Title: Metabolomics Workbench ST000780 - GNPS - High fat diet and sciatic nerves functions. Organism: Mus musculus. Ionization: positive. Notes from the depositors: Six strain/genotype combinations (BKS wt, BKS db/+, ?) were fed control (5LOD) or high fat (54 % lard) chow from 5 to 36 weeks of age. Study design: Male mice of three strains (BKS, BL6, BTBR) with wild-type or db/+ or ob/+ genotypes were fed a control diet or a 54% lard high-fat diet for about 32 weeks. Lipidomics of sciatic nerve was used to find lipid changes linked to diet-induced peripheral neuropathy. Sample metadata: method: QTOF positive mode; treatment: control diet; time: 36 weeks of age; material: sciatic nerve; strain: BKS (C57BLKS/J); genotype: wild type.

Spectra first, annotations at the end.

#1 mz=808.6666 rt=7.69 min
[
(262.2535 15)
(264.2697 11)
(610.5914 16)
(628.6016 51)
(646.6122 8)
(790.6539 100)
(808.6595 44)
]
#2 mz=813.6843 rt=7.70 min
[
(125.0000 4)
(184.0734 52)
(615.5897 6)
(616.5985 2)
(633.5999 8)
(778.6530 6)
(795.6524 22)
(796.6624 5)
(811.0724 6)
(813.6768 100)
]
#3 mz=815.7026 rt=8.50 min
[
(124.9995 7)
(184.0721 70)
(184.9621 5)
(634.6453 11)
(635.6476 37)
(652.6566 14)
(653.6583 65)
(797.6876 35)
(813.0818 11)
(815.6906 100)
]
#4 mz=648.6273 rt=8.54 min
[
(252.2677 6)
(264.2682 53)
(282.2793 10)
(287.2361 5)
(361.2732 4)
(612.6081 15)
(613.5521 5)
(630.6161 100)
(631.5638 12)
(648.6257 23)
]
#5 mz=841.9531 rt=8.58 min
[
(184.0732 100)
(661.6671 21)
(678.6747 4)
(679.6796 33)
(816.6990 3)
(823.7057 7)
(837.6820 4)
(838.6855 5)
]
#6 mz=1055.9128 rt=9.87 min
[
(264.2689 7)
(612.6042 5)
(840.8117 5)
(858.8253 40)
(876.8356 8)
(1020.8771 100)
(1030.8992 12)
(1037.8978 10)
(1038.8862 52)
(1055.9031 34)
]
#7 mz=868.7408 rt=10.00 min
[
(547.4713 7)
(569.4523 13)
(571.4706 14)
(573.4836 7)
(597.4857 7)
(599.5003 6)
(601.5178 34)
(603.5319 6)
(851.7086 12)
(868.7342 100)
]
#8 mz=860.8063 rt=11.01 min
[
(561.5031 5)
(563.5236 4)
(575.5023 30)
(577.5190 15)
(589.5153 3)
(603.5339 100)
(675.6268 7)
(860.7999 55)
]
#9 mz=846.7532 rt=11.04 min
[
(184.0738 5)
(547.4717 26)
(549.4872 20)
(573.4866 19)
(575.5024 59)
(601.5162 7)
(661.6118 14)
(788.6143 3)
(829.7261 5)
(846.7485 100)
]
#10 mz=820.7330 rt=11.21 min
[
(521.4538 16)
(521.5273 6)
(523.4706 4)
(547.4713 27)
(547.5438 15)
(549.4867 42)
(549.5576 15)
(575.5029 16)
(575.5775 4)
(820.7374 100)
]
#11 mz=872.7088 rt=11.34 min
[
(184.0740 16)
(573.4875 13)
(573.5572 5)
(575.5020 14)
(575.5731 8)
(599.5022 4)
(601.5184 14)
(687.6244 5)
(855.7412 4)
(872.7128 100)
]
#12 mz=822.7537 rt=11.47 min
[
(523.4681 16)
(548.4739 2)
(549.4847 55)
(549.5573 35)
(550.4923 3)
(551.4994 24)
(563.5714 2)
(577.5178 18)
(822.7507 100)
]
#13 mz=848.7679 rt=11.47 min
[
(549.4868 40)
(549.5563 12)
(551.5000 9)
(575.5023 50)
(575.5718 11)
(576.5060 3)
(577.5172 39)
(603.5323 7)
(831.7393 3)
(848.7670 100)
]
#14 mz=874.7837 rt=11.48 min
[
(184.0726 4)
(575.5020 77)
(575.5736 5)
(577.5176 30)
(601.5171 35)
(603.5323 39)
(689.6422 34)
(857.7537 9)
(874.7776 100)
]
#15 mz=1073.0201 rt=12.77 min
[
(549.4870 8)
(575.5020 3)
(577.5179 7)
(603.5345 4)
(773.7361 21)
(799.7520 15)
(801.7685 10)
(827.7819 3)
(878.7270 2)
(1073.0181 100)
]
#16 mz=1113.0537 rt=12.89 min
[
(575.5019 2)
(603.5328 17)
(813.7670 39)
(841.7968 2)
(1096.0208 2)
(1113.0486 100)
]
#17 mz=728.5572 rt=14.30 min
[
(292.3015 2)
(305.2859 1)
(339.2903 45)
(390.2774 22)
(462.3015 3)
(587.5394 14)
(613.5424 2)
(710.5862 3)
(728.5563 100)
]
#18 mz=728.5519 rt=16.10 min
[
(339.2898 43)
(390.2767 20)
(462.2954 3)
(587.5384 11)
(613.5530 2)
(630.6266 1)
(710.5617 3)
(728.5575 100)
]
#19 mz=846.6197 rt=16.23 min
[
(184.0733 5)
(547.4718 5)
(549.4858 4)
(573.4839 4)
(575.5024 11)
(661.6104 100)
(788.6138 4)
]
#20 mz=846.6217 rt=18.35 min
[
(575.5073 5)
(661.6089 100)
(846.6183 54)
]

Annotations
1 (808.6666): Likely formula C48H89NO8 ([M+H]+, ion C48H90NO8+).
Assigned peaks: 808.6595 = precursor; 790.6539 = C48H88NO7+ loss of H2O; 646.6122 = C42H80NO3+; 610.5914 = C42H76NO+; 264.2697 = C18H34N+; 262.2535 = C18H32N+
2 (813.6843): [M+H]+ of SM 42:2;O2, C47H93N2O6P (rule-based lipid annotation). Sum composition; the individual chains are not resolved.
Assigned peaks: 813.6768 = precursor; 796.6624 = C47H91NO6P+ loss of NH3; 795.6524 = C47H90NO6P+•; 778.6530 = C47H89NO5P+ loss of H2O + NH3; 184.0734 = C5H15NO4P+; 125.0000 = C2H6O4P+
3 (815.7026): Lipid: SM 42:1;O2 (C47H95N2O6P, [M+H]+).
Assigned peaks: 797.6876 = C47H94N2O5P+ loss of H2O
4 (648.6273): Head-group and chain ions give ceramide: Cer 18:1;O2/24:1, C42H81NO3, [M+H]+.
Assigned peaks: 648.6257 = precursor; 630.6161 = C42H80NO2+ loss of H2O; 612.6081 = C42H78NO+ loss of 2 H2O; 287.2361 = C20H31O+; 282.2793 = C18H36NO+; 264.2682 = C18H34N+; 252.2677 = C17H34N+
5 (841.9531): Unassigned.
6 (1055.9128): Likely formula C62H119NO10 ([M+NH4]+, ion C62H123N2O10+).
Structure candidates for C62H119NO10 [M+NH4]+, most likely first: CCCCCCCCCCCCCC=CC(O)C(COC1OC(CO)C(O)C(O)C1OC(=O)CCCCCCCCCCCCCCC)NC(=O)C(O)CCCCCCCCCCCCCCCCCCCC: 0.22; CCCCCCCCCCCCCC=CC(O)C(COC1OC(CO)C(O)C(O)C1O)NC(=O)CCCCCCCCCCCCCCCCCCCCCOC(=O)CCCCCCCCCCCCCCC (in silico): 0.15; CCCCCCCCCC=CC(O)C(COC1OC(CO)C(O)C(O)C1O)NC(=O)CCCCCCCCCCCCCCCCCCCCCCCCCOC(=O)CCCCCCCCCCCCCCC: 0.04; other: 0.59
Assigned peaks: 1038.8862 = C62H120NO10+ loss of NH3; 1020.8771 = C62H118NO9+ loss of H2O + NH3; 876.8356 = C56H110NO5+; 858.8253 = C56H108NO4+; 264.2689 = C18H34N+
7 (868.7408): triacylglycerol; TG 52:6; C55H94O6; [M+NH4]+. Sum composition; the individual chains are not resolved.
Assigned peaks: 868.7342 = precursor; 851.7086 = C55H95O6+ loss of NH3; 603.5319 = C39H71O4+; 601.5178 = C39H69O4+; 599.5003 = C39H67O4+; 597.4857 = C39H65O4+; 571.4706 = C37H63O4+; 547.4713 = C35H63O4+
8 (860.8063): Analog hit: TG O-50:2 | [M+NH4]+ | delta +26.0157 | +C2H2. (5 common, 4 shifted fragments) Ion C55H106NO5+, neutral C55H102O5. The scaffold is a hypothesis.
Assigned peaks: 860.7999 = precursor; 603.5339 = C39H71O4+; 577.5190 = C37H69O4+; 575.5023 = C37H67O4+
9 (846.7532): [M+NH4]+ of TG 50:3, C53H96O6 (rule-based lipid annotation).
Assigned peaks: 846.7485 = precursor; 829.7261 = C53H97O6+ loss of NH3; 661.6118 = C43H81O4+; 601.5162 = C39H69O4+; 575.5024 = C37H67O4+; 573.4866 = C37H65O4+; 549.4872 = C35H65O4+; 547.4717 = C35H63O4+
10 (820.7330): Likely formula C51H94O6 ([M+NH4]+, ion C51H98NO6+). Likely class: Glycerolipids. Confidence 0.96.
Assigned peaks: 820.7374 = precursor; 575.5775 = C39H75O2+; 575.5029 = C37H67O4+; 549.4867 = C35H65O4+; 547.5438 = C37H71O2+; 547.4713 = C35H63O4+; 523.4706 = C33H63O4+; 521.5273 = C35H69O2+; 521.4538 = C33H61O4+
11 (872.7088): phosphatidylcholine; PC 42:1; C50H98NO8P; [M+H]+.
Assigned peaks: 872.7128 = precursor; 575.5020 = C37H67O4+; 184.0740 = C5H15NO4P+
12 (822.7537): Level 3: TG 48:1 | C51H96O6 | [M+NH4]+. Only the total of carbons and double bonds is known.
Assigned peaks: 822.7507 = precursor; 577.5178 = C37H69O4+
13 (848.7679): [M+NH4]+ of TG 50:2, C53H98O6 (rule-based lipid annotation). Only the total of carbons and double bonds is known.
Assigned peaks: 848.7670 = precursor; 603.5323 = C39H71O4+; 577.5172 = C37H69O4+; 575.5023 = C37H67O4+; 549.4868 = C35H65O4+
14 (874.7837): triacylglycerol; TG 52:3; C55H100O6; [M+NH4]+.
Assigned peaks: 874.7776 = precursor; 689.6422 = C45H85O4+; 603.5323 = C39H71O4+; 601.5171 = C39H69O4+; 577.5176 = C37H69O4+; 575.5736 = C39H75O2+; 575.5020 = C37H67O4+
15 (1073.0201): Best ion formula, uncertain: C69H134NO6+.
Assigned peaks: 1073.0181 = precursor; 827.7819 = C55H103O4+; 801.7685 = C53H101O4+; 799.7520 = C53H99O4+; 773.7361 = C51H97O4+; 603.5345 = C39H71O4+
16 (1113.0537): Likely formula C72H134O6 ([M+NH4]+, ion C72H138NO6+). Likely class: Glycerolipids.
Assigned peaks: 1113.0486 = precursor; 1096.0208 = C72H135O6+ loss of NH3; 841.7968 = C56H105O4+; 813.7670 = C54H101O4+
17 (728.5572): Likely formula C41H78NO7P ([M+H]+, ion C41H79NO7P+). Likely class: Glycerophospholipids. Confidence 0.98.
Assigned peaks: 728.5563 = precursor; 587.5394 = C39H71O3+; 462.3015 = C23H45NO6P+; 339.2903 = C21H39O3+
18 (728.5519): Likely formula C41H78NO7P ([M+H]+, ion C41H79NO7P+). Likely class: Glycerophospholipids.
Assigned peaks: 728.5575 = precursor; 587.5384 = C39H71O3+; 390.2767 = C20H41NO4P+; 339.2898 = C21H39O3+
19 (846.6197): [M+H]+ of PS 40:1, C46H88NO10P (rule-based lipid annotation). Only the total of carbons and double bonds is known.
Assigned peaks: 575.5024 = C37H67O4+; 547.4718 = C35H63O4+
20 (846.6217): Lipid: PS 40:1 (C46H88NO10P, [M+H]+). Only the total of carbons and double bonds is known.
Assigned peaks: 846.6183 = precursor; 575.5073 = C37H67O4+
